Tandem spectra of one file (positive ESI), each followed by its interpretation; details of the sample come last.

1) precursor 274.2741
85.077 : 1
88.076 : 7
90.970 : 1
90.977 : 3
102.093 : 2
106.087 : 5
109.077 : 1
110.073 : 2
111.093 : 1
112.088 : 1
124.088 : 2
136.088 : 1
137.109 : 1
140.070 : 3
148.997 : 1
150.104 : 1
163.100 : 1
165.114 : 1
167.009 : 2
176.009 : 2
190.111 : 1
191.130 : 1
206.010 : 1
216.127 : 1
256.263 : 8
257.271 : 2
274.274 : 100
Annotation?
Composition C16H36NO2+; not identified further. tR 650 s.
Chance of each structure: 0.30 Palmitic acid, CCCCCCCCCCCCCCCC(=O)O as [M+NH4]+; 0.30 Lauryldiethanolamine, CCCCCCCCCCCCN(CCO)CCO as [M+H]+; 0.03 Methyl pentadecanoate, CCCCCCCCCCCCCCC(=O)OC as [M+NH4]+; 0.37 something else
Fragment ions: 274.274: precursor; 256.263: C16H34NO+ loss of H2O; 106.087: C4H12NO2+; 102.093: C5H12NO+; 88.076: C4H10NO+

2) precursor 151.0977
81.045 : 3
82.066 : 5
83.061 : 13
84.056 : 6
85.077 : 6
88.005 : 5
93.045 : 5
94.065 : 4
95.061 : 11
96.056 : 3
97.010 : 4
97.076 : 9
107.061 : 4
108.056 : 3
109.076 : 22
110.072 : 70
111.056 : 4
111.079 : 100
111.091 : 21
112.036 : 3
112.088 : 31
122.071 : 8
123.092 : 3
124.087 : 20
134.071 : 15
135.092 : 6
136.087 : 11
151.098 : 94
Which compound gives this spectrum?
Composition C7H11N4+; not identified further. tR 625 s.
Fragment ions: 151.098: precursor; 134.071: C7H8N3+ loss of NH3; 124.087: C6H10N3+ loss of HCN; 122.071: C6H8N3+ loss of CH3N; 112.088: C5H10N3+ loss of C2HN; 111.091: C6H11N2+ loss of CN2; 110.072: C5H8N3+ loss of C2H3N; 109.076: C6H9N2+ loss of CH2N2; 107.061: C6H7N2+ loss of CH4N2; 97.076: C5H9N2+ loss of C2H2N2; 95.061: C5H7N2+ loss of C2H4N2; 93.045: C5H5N2+ loss of C2H6N2; 85.077: C4H9N2+ loss of C3H2N2; 84.056: C3H6N3+ loss of C4H5N; 83.061: C4H7N2+ loss of C3H4N2; 82.066: C5H8N+ loss of C2H3N3

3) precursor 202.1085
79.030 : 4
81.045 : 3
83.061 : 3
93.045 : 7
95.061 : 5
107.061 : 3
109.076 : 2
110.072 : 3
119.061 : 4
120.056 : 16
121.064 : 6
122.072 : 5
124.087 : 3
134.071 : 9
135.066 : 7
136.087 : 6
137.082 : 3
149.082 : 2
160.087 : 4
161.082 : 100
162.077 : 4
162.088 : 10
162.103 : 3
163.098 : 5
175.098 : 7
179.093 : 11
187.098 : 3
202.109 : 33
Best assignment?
Composition C10H12N5+; not identified further. tR 636 s.
Fragment ions: 202.109: precursor; 175.098: C9H11N4+ loss of HCN; 163.098: C8H11N4+ loss of C2HN; 161.082: C8H9N4+ loss of C2H3N; 136.087: C7H10N3+ loss of C3H2N2; 135.066: C6H7N4+ loss of C4H5N; 134.071: C7H8N3+ loss of C3H4N2; 122.072: C6H8N3+ loss of C4H4N2; 120.056: C6H6N3+ loss of C4H6N2; 119.061: C7H7N2+ loss of C3H5N3; 95.061: C5H7N2+; 93.045: C5H5N2+

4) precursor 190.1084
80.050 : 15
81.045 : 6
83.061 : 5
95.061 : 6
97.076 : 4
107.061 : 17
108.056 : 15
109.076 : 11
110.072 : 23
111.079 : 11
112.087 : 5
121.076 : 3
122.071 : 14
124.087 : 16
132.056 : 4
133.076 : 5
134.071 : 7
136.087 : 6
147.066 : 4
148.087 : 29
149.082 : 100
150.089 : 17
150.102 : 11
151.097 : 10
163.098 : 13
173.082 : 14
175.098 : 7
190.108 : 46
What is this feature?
Composition C9H12N5+; not identified further. tR 626 s.
Fragment ions: 190.108: precursor; 173.082: C9H9N4+ loss of NH3; 163.098: C8H11N4+ loss of HCN; 151.097: C7H11N4+ loss of C2HN; 150.102: C8H12N3+ loss of CN2; 149.082: C7H9N4+ loss of C2H3N; 148.087: C8H10N3+ loss of CH2N2; 136.087: C7H10N3+ loss of C2H2N2; 134.071: C7H8N3+ loss of C2H4N2; 133.076: C8H9N2+ loss of CH3N3; 132.056: C7H6N3+ loss of C2H6N2; 124.087: C6H10N3+ loss of C3H2N2; 122.071: C6H8N3+ loss of C3H4N2; 112.087: C5H10N3+ loss of C4H2N2; 110.072: C5H8N3+ loss of C4H4N2; 109.076: C6H9N2+ loss of C3H3N3; 108.056: C5H6N3+ loss of C4H6N2; 107.061: C6H7N2+ loss of C3H5N3; 95.061: C5H7N2+ loss of C4H5N3; 83.061: C4H7N2+; 81.045: C4H5N2+; 80.050: C5H6N+

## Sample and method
Species: Homo sapiens
MS platform: Q Exactive
Study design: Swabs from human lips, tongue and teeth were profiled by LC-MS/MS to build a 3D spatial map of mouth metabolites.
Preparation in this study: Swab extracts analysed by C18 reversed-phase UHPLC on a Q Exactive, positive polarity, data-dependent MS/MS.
Method: C18 RP-UHPLC, Q Exactive, positive mode
Material: mouth swab
Project: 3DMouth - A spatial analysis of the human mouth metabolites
